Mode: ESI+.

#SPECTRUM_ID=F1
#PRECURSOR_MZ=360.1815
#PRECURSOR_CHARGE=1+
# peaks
  85.0288(10) (C4H5O2+)
  105.0338(38) (C7H5O+)
  127.0394(8) (C6H7O3+)
  140.0681(11)
  145.0493(6) (C6H9O4+)
  149.0599(26) (C9H9O2+)
  163.0758(100) (C10H11O2+)
  164.0797(5)
  177.1916(5)
  199.1440(8)
END
C20H26NO5+; most likely C20H22O5 as [M+NH4]+. No structure assigned. Class: Benzene and substituted derivatives. Elutes at 0.6 min.
Ranked candidates for C20H22O5 [M+NH4]+: Di(propylene glycol) dibenzoate, CC(COCC(C)OC(=O)c1ccccc1)OC(=O)c1ccccc1: 30%; 2-(2-benzoyloxypropoxy)propyl benzoate, CC(COC(=O)c1ccccc1)OCC(C)OC(=O)c1ccccc1: 14%; 3-(3-benzoyloxypropoxy)propyl benzoate, O=C(OCCCOCCCOC(=O)c1ccccc1)c1ccccc1: 8%; 2-(1-benzoyloxypropan-2-yloxy)propyl benzoate, CC(COC(=O)c1ccccc1)OC(C)COC(=O)c1ccccc1: 7%; not listed: 41%

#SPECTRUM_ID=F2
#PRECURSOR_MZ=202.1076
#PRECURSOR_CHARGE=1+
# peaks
  84.9599(78)
  86.0603(44)
  95.0490(36) (C6H7O+)
  99.0442(100) (C5H7O2+)
  121.0650(44) (C8H9O+ (CH7NO3 lost))
  137.0598(52) (C8H9O2+ (CH7NO2 lost))
  139.0754(41) (C8H11O2+ (CH5NO2 lost))
  141.0549(39) (C7H9O3+ (C2H7NO lost))
  155.0704(82) (C8H11O3+ (CH5NO lost))
  167.0706(59) (C9H11O3+ (H2O + NH3 lost))
END
Composition C9H16NO4+; not identified further. Elutes at 0.7 min.

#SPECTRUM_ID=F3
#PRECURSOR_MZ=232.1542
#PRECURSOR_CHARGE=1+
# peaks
  84.9599(19)
  85.0286(100) (C4H5O2+)
  173.0814(19) (C8H13O4+ (C3H9N lost))
  187.0754(13)
  204.9340(14)
  205.0362(14)
  208.9554(13)
  215.0582(14)
  215.0897(35)
  232.1543(46) (C11H22NO4+ (precursor))
END
Level 3: CAR 4:0 | C11H21NO4 | [M+H]+. Elutes at 0.7 min.

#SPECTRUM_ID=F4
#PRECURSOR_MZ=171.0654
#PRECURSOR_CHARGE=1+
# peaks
  72.0447(25)
  84.9598(23)
  88.9528(22)
  89.0711(42)
  97.0649(45) (C6H9O+ (C2H2O3 lost))
  111.0442(86) (C6H7O2+ (C2H4O2 lost))
  125.0598(54) (C7H9O2+ (CH2O2 lost))
  130.9665(42)
  139.0391(100) (C7H7O3+ (CH4O lost))
  148.9771(95)
END
C8H11O4+; most likely C8H10O4 as [M+H]+. No structure assigned. Elutes at 0.9 min.

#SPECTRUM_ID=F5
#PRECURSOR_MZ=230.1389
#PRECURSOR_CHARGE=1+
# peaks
  97.0651(62) (C6H9O+)
  107.0854(22) (C8H11+)
  111.0444(23) (C6H7O2+)
  123.0806(24) (C8H11O+)
  125.0599(25) (C7H9O2+)
  151.0758(24) (C9H11O2+ (C2H9NO2 lost))
  167.0704(100) (C9H11O3+ (C2H9NO lost))
  167.1072(23) (C10H15O2+ (CH5NO2 lost))
  168.0737(24)
  169.0861(38) (C9H13O3+ (C2H7NO lost))
END
C11H20NO4+; most likely C11H16O4 as [M+NH4]+. No structure assigned. Elutes at 0.9 min.

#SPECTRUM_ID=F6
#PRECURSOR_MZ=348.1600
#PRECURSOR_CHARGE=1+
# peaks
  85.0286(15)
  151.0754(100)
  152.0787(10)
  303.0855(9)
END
Not annotated. Elutes at 1.1 min.

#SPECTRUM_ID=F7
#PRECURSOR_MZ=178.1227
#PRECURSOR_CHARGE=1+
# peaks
  58.0656(18) (C3H8N+)
  73.0287(13)
  91.0542(11) (C7H7+ (C4H9NO lost))
  105.0336(11) (C7H5O+ (C4H11N lost))
  119.0492(45) (C8H7O+ (C3H9N lost))
  128.9507(14)
  135.9453(8)
  136.0757(22) (C8H10NO+ (C3H6 lost))
  146.9615(9)
  178.1227(100) (C11H16NO+ (precursor))
END
Composition C11H16NO+; not identified further. Elutes at 1.2 min.
Ranked candidates: Deterenol, CC(C)NCC(O)c1ccc(O)cc1 as [M+H-H2O]+: 16%; trimethyl(phenacyl)azanium, C[N+](C)(C)CC(=O)c1ccccc1 as [M]+: 9%; not listed: 75%

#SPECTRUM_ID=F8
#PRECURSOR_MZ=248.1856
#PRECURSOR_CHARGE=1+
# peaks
  84.9599(22)
  85.0649(64) (C5H9O+)
  107.0856(29) (C8H11+)
  124.0871(43)
  125.0961(29) (C8H13O+)
  161.0965(37)
  167.1068(100) (C10H15O2+ (C2H11NO2 lost))
  185.1173(33) (C10H17O3+ (C2H9NO lost))
  195.1020(45)
  213.1121(23)
END
C12H26NO4+; most likely C12H22O4 as [M+NH4]+. No structure assigned. Elutes at 1.2 min.

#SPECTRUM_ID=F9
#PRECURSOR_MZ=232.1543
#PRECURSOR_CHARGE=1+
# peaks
  84.9597(98)
  95.0491(86) (C6H7O+)
  99.0440(70) (C5H7O2+)
  109.0648(51) (C7H9O+)
  113.0597(100) (C6H9O2+)
  155.0703(69) (C8H11O3+ (C3H11NO lost))
  158.9277(53)
  197.0800(64)
  204.9331(76)
  208.9549(61)
END
C11H22NO4+; most likely C11H18O4 as [M+NH4]+. No structure assigned. Elutes at 1.3 min.

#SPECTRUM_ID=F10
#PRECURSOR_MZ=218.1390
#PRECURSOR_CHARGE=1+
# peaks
  99.0442(26) (C5H7O2+)
  123.0806(6) (C8H11O+ (C2H9NO3 lost))
  127.0755(6) (C7H11O2+ (C3H9NO2 lost))
  137.0962(5) (C9H13O+ (CH7NO3 lost))
  141.0910(4) (C8H13O2+ (C2H7NO2 lost))
  155.1068(12) (C9H15O2+ (CH5NO2 lost))
  165.0912(23) (C10H13O2+ (2 H2O + NH3 lost))
  183.1017(100) (C10H15O3+ (H2O + NH3 lost))
  184.1051(13)
END
C10H20NO4+; most likely C10H16O4 as [M+NH4]+. No structure assigned. Elutes at 1.4 min.
Ranked candidates for C10H16O4 [M+NH4]+: 6,9-dioxo-decanoic acid, CC(=O)CCC(=O)CCCCC(=O)O: 18%; not listed: 82%

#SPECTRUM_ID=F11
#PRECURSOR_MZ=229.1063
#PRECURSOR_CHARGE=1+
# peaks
  85.0650(40) (C5H9O+)
  109.0648(28) (C7H9O+)
  141.0546(86) (C7H9O3+ (C4H8O2 lost))
  151.0755(32) (C9H11O2+ (C2H6O3 lost))
  165.0912(44) (C10H13O2+ (CH2O2 + H2O lost))
  167.0709(27) (C9H11O3+ (C2H6O2 lost))
  167.1069(42) (C10H15O2+ (CH2O3 lost))
  183.1015(64) (C10H15O3+ (CH2O2 lost))
  193.0864(33) (C11H13O3+ (2 H2O lost))
  195.0653(100) (C10H11O4+ (CH6O lost))
END
C11H17O5+; most likely C11H16O5 as [M+H]+. No structure assigned. Elutes at 1.4 min.

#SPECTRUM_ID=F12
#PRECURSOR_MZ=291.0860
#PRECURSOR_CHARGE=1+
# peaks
  123.0442(52) (C7H7O2+)
  124.0474(4)
  139.0391(100) (C7H7O3+)
  140.0424(7)
  147.0442(17) (C9H7O2+)
  161.0599(4) (C10H9O2+)
  165.0548(17) (C9H9O3+)
  207.0654(9) (C11H11O4+ (C4H4O2 lost))
  291.0863(5) (C15H15O6+ (precursor))
END
[M+H]+, C15H14O6, Oc1cc(O)c2c(c1)OC(c1ccc(O)c(O)c1)C(O)C2, epicatechin [level 2] Alternative with the same formula: 3`,4,4`,5,7-Pentahydroxyflavan (Oc1cc(O)c2c(c1)OC(c1ccc(O)c(O)c1)CC2O). Class: Flavonoids. Elutes at 1.6 min.

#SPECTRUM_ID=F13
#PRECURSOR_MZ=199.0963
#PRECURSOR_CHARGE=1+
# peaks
  93.0700(57) (C7H9+)
  95.0493(41) (C6H7O+)
  99.0442(39) (C5H7O2+)
  111.0806(100) (C7H11O+ (C3H4O3 lost))
  128.9509(39)
  135.0805(62) (C9H11O+ (CH2O2 + H2O lost))
  139.0754(54) (C8H11O2+ (C2H4O2 lost))
  163.0756(34) (C10H11O2+ (2 H2O lost))
  181.0860(52) (C10H13O3+ (H2O lost))
  199.0964(48) (C10H15O4+ (precursor))
END
Composition C10H15O4+; not identified further. Elutes at 1.6 min.

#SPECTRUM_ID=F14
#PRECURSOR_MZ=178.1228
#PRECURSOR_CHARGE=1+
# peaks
  58.0657(20) (C3H8N+)
  73.0288(8)
  91.0544(12) (C7H7+ (C4H9NO lost))
  105.0338(7) (C7H5O+ (C4H11N lost))
  119.0493(50) (C8H7O+ (C3H9N lost))
  128.9508(8)
  133.1013(5) (C10H13+ (CH3NO lost))
  147.0441(7)
  160.0760(7)
  178.1228(100) (C11H16NO+ (precursor))
END
Composition C11H16NO+; not identified further. Elutes at 1.6 min.
Ranked candidates for C11H16NO [M]+: (2-formylphenyl)methyl-trimethylazanium, C[N+](C)(C)Cc1ccccc1C=O: 16%; trimethyl(phenacyl)azanium, C[N+](C)(C)CC(=O)c1ccccc1: 9%; (3-formylphenyl)methyl-trimethylazanium, C[N+](C)(C)Cc1cccc(C=O)c1: 6%; not listed: 69%

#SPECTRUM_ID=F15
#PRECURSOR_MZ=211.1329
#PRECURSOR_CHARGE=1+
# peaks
  95.0492(44) (C6H7O+)
  98.0601(12)
  99.0441(100) (C5H7O2+)
  105.0336(19) (C7H5O+)
  109.0649(23) (C7H9O+)
  116.0707(25)
  135.0805(13) (C9H11O+ (C3H8O2 lost))
  149.0599(33) (C9H9O2+ (C3H10O lost))
  151.1118(13) (C10H15O+ (C2H4O2 lost))
  169.1225(28) (C10H17O2+ (C2H2O lost))
END
Composition C12H19O3+; not identified further. Elutes at 1.7 min.

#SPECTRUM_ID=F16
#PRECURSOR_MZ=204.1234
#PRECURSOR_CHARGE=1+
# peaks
  81.0701(12) (C6H9+)
  95.0856(16) (C7H11+)
  123.0805(100) (C8H11O+ (CH7NO3 lost))
  124.0839(10)
  141.0910(27) (C8H13O2+ (CH5NO2 lost))
  151.0755(91) (C9H11O2+ (2 H2O + NH3 lost))
  152.0789(10)
  169.0861(80) (C9H13O3+ (H2O + NH3 lost))
  187.0966(96) (C9H15O4+ (NH3 lost))
  188.1000(11)
END
Composition C9H18NO4+; not identified further. Elutes at 1.7 min.

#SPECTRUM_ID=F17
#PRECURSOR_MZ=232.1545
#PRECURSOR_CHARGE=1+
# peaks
  84.0809(52)
  99.0441(45) (C5H7O2+)
  119.0855(48) (C9H11+)
  133.1014(39) (C10H13+ (CH9NO4 lost))
  137.0961(53) (C9H13O+ (C2H9NO3 lost))
  151.0756(73) (C9H11O2+ (C2H11NO2 lost))
  179.0711(60)
  179.1068(100) (C11H15O2+ (2 H2O + NH3 lost))
  197.0812(47)
  197.1177(70) (C11H17O3+ (H2O + NH3 lost))
END
Composition C11H22NO4+; not identified further. Elutes at 1.7 min.

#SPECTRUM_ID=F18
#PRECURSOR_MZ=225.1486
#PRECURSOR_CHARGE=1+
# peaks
  99.0441(84) (C5H7O2+)
  107.0856(39) (C8H11+)
  119.0856(51) (C9H11+)
  121.1013(64) (C9H13+)
  123.0805(100) (C8H11O+)
  125.0962(35) (C8H13O+)
  143.1068(39) (C8H15O2+ (C5H6O lost))
  149.0962(68) (C10H13O+ (C3H8O2 lost))
  161.1327(45) (C12H17+ (CH2O2 + H2O lost))
  207.1380(77) (C13H19O2+ (H2O lost))
END
Composition C13H21O3+; not identified further. Elutes at 1.8 min.

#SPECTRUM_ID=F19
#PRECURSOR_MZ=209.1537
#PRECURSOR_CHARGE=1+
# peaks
  71.0495(40) (C4H7O+)
  93.0699(21) (C7H9+)
  99.0441(42) (C5H7O2+)
  99.0805(20) (C6H11O+)
  109.1012(21) (C8H13+)
  123.0805(100) (C8H11O+ (C5H10O lost))
  125.0961(46) (C8H13O+ (C5H8O lost))
  133.1012(42) (C10H13+ (C3H8O2 lost))
  151.1118(56) (C10H15O+ (C3H6O lost))
  209.1536(28) (C13H21O2+ (precursor))
END
Composition C13H21O2+; not identified further. Elutes at 2.0 min.

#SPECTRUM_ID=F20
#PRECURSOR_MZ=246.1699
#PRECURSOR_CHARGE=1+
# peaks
  71.0494(7) (C4H7O+)
  95.0856(18) (C7H11+)
  123.0804(10) (C8H11O+)
  125.0597(22) (C7H9O2+)
  165.1275(11) (C11H17O+ (CH7NO3 lost))
  183.1380(7) (C11H19O2+ (CH5NO2 lost))
  193.1223(43) (C12H17O2+ (2 H2O + NH3 lost))
  194.1257(6)
  211.1329(100) (C12H19O3+ (H2O + NH3 lost))
  212.1364(14)
END
C12H24NO4+; most likely C12H20O4 as [M+NH4]+. No structure assigned. Elutes at 2.1 min.

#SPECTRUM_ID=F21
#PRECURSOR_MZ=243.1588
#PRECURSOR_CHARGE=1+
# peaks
  59.0496(100) (C3H7O+)
  71.0495(24) (C4H7O+)
  99.0441(40) (C5H7O2+)
  107.0855(24) (C8H11+)
  123.0804(34) (C8H11O+)
  125.0961(28) (C8H13O+)
  165.0912(26) (C10H13O2+ (C3H10O2 lost))
  179.1068(32) (C11H15O2+ (C2H8O2 lost))
  183.1016(66) (C10H15O3+ (C3H8O lost))
  207.1017(74)
END
Composition C13H23O4+; not identified further. Elutes at 2.1 min.

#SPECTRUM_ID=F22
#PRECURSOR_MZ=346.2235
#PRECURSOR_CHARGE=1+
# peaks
  99.0441(100) (C5H7O2+)
  123.0805(28) (C8H11O+)
  137.0599(37) (C8H9O2+)
  149.0597(27) (C9H9O2+)
  153.0911(26) (C9H13O2+)
  183.1018(30) (C10H15O3+)
  211.1327(34) (C12H19O3+)
  283.1543(50) (C15H23O5+ (C2H9NO lost))
  293.1742(39) (C17H25O4+ (2 H2O + NH3 lost))
  311.1844(28) (C17H27O5+ (H2O + NH3 lost))
END
C17H32NO6+; most likely C17H28O6 as [M+NH4]+. No structure assigned. Elutes at 2.3 min.

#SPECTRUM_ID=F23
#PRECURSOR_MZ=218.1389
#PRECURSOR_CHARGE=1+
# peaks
  81.0700(6) (C6H9+)
  95.0855(14) (C7H11+)
  107.0492(4) (C7H7O+)
  113.0961(62) (C7H13O+)
  114.0995(5)
  123.0804(17) (C8H11O+ (C2H9NO3 lost))
  141.0910(100) (C8H13O2+ (C2H7NO2 lost))
  142.0944(10)
  178.0645(9)
  201.1120(26) (C10H17O4+ (NH3 lost))
END
C10H20NO4+; most likely C10H16O4 as [M+NH4]+. No structure assigned. Elutes at 2.5 min.

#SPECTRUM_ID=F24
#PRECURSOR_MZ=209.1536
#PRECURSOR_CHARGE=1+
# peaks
  71.0494(29) (C4H7O+)
  84.9598(27)
  93.0699(46) (C7H9+)
  99.0441(100) (C5H7O2+)
  99.0804(76) (C6H11O+)
  109.1012(83) (C8H13+)
  127.0753(31) (C7H11O2+ (C6H10 lost))
  133.1011(42) (C10H13+ (C3H8O2 lost))
  151.1118(23) (C10H15O+ (C3H6O lost))
  153.0910(66) (C9H13O2+ (C4H8 lost))
END
Composition C13H21O2+; not identified further. Elutes at 2.6 min.

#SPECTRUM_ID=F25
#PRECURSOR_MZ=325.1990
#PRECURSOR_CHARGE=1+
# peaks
  95.0492(23) (C6H7O+)
  95.0857(23) (C7H11+)
  99.0441(55) (C5H7O2+)
  109.0649(32) (C7H9O+)
  123.0806(38) (C8H11O+)
  209.1156(30)
  251.1616(49)
  289.1793(29) (C18H25O3+ (2 H2O lost))
  307.1900(26) (C18H27O4+ (H2O lost))
  325.1990(100) (C18H29O5+ (precursor))
END
Composition C18H29O5+; not identified further. Elutes at 2.6 min.

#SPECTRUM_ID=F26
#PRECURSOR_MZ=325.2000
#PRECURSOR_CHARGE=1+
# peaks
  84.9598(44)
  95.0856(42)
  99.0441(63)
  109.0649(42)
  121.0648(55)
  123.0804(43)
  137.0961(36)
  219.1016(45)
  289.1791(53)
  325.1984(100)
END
Not annotated. Elutes at 2.9 min.

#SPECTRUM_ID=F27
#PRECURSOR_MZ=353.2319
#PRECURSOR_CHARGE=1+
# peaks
  95.0856(4) (C7H11+)
  99.0439(4) (C5H7O2+)
  105.0337(4) (C7H5O+)
  107.0855(4) (C8H11+)
  123.0805(3) (C8H11O+)
  125.0597(4) (C7H9O2+)
  149.0598(4) (C9H9O2+)
  163.0743(4)
  209.1173(12) (C12H17O3+)
  353.2303(100) (C20H33O5+ (precursor))
END
Composition C20H33O5+; not identified further. Another ion of the same compound would help confirm this. Elutes at 3.0 min.

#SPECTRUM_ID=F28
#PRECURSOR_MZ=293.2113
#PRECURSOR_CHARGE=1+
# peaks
  81.0700(48) (C6H9+)
  93.0699(43) (C7H9+)
  95.0856(71) (C7H11+)
  99.0441(81) (C5H7O2+)
  109.1013(53) (C8H13+)
  147.1166(54) (C11H15+)
  149.0963(49) (C10H13O+)
  183.1016(100) (C10H15O3+)
  275.2002(60) (C18H27O2+ (H2O lost))
  293.2104(58) (C18H29O3+ (precursor))
END
Composition C18H29O3+; not identified further. Elutes at 3.0 min.

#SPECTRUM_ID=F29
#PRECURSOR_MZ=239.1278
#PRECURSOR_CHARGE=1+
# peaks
  57.0340(5) (C3H5O+)
  59.0496(96) (C3H7O+)
  105.0336(98) (C7H5O+)
  106.0369(9)
  117.0910(5) (C6H13O2+)
  163.0755(100) (C10H11O2+ (C3H8O2 lost))
  164.0789(12)
END
C13H19O4+; most likely C13H18O4 as [M+H]+. No structure assigned. Class: Benzene and substituted derivatives. Elutes at 3.0 min.
Ranked candidates for C13H18O4 [M+H]+: 1-(1-hydroxypropan-2-yloxy)propan-2-yl benzoate, CC(CO)OCC(C)OC(=O)c1ccccc1: 5%; 3-(3-hydroxypropoxy)propyl benzoate, O=C(OCCCOCCCO)c1ccccc1: 4%; 1-(2-hydroxypropoxy)propan-2-yl benzoate, CC(O)COCC(C)OC(=O)c1ccccc1: 3%; not listed: 88%

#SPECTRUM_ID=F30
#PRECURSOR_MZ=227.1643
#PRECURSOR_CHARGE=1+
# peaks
  84.9599(5)
  95.0492(100) (C6H7O+)
  95.0855(6) (C7H11+)
  96.0525(7)
  99.0441(5) (C5H7O2+)
  109.1013(7) (C8H13+)
  125.0961(5) (C8H13O+)
  151.1118(70) (C10H15O+ (C3H8O2 lost))
  152.1151(8)
  209.1538(16) (C13H21O2+ (H2O lost))
END
Composition C13H23O3+; not identified further. Elutes at 3.3 min.

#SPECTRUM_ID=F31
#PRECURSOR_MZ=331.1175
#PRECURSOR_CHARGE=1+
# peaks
  105.0335(10) (C7H5O+)
  121.0284(40) (C7H5O2+)
  149.0597(77) (C9H9O2+)
  150.0631(7)
  165.0546(100) (C9H9O3+)
  166.0580(10)
END
C18H19O6+; most likely C18H18O6 as [M+H]+. No structure assigned. Class: Benzene and substituted derivatives. Elutes at 3.3 min.
Ranked candidates for C18H18O6 [M+H]+: O=C(OCCOCCOC(=O)c1ccc(O)cc1)c1ccccc1 (in silico): 15%; O=C(OCCOCCOC(=O)c1ccccc1O)c1ccccc1 (in silico): 3%; not listed: 82%

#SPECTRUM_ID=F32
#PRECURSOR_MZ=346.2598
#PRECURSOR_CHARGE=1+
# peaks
  81.0701(25) (C6H9+)
  93.0699(23) (C7H9+)
  95.0856(34) (C7H11+)
  105.0335(39) (C7H5O+)
  123.0806(34) (C8H11O+)
  125.0961(33) (C8H13O+)
  135.0440(40) (C8H7O2+)
  149.0599(100) (C9H9O2+)
  181.0494(40)
  293.2108(36) (C18H29O3+ (2 H2O + NH3 lost))
END
C18H36NO5+; most likely C18H32O5 as [M+NH4]+. No structure assigned. Elutes at 3.4 min.

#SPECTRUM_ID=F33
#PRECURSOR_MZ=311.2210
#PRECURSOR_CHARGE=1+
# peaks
  81.0701(49) (C6H9+)
  93.0700(42) (C7H9+)
  95.0856(51) (C7H11+)
  99.0441(40) (C5H7O2+)
  109.1013(50) (C8H13+)
  121.1013(40) (C9H13+)
  125.0961(41) (C8H13O+)
  182.0448(48)
  275.2002(97) (C18H27O2+ (2 H2O lost))
  293.2104(100) (C18H29O3+ (H2O lost))
END
Composition C18H31O4+; not identified further. Class: Fatty Acyls. Elutes at 3.5 min.

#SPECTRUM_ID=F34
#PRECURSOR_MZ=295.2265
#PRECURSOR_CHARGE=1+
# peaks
  67.0547(48) (C5H7+)
  71.0859(42) (C5H11+)
  81.0701(60) (C6H9+)
  93.0700(55) (C7H9+)
  95.0856(52) (C7H11+)
  99.0806(46) (C6H11O+)
  107.0856(47) (C8H11+)
  151.1119(44) (C10H15O+)
  277.2158(100) (C18H29O2+ (H2O lost))
  295.2263(43) (C18H31O3+ (precursor))
END
Composition C18H31O3+; not identified further. Elutes at 3.6 min.

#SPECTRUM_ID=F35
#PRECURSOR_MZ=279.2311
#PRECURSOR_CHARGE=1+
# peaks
  57.0704(100) (C4H9+)
  67.0546(54) (C5H7+)
  81.0701(78) (C6H9+)
  93.0700(47) (C7H9+)
  95.0856(63) (C7H11+)
  107.0857(41) (C8H11+)
  109.1013(47) (C8H13+)
  121.1013(34) (C9H13+)
  127.1119(55) (C8H15O+)
  279.2311(71) (C18H31O2+ (precursor))
END
Composition C18H31O2+; not identified further. Elutes at 3.7 min.

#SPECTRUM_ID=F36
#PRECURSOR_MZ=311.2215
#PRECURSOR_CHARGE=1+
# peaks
  57.0704(24) (C4H9+)
  81.0702(34) (C6H9+)
  85.0650(22) (C5H9O+)
  95.0856(46) (C7H11+)
  109.1014(24) (C8H13+)
  137.0962(85) (C9H13O+)
  141.0910(29) (C8H13O2+)
  275.2007(36) (C18H27O2+ (2 H2O lost))
  293.2108(100) (C18H29O3+ (H2O lost))
  294.2140(24)
END
Composition C18H31O4+; not identified further. Elutes at 3.8 min.

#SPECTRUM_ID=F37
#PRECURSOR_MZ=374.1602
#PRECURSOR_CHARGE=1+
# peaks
  105.0336(24) (C7H5O+)
  113.0598(20) (C6H9O2+)
  149.0600(100) (C9H9O2+)
  150.0633(10)
  163.0755(8) (C10H11O2+)
  191.0704(14) (C11H11O3+)
END
C20H24NO6+; most likely C20H20O6 as [M+NH4]+. No structure assigned. Elutes at 3.8 min.

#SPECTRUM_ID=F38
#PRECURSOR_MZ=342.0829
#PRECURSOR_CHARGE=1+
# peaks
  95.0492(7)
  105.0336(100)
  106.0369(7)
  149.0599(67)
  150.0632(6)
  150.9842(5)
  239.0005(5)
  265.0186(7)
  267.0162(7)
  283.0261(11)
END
Not annotated. Elutes at 3.9 min.

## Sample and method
Source: Homo sapiens
Acquired on: Q Exactive
Time: day 5
Material: oral cavity swab
Extract: ethanol-water (9:1)
Method: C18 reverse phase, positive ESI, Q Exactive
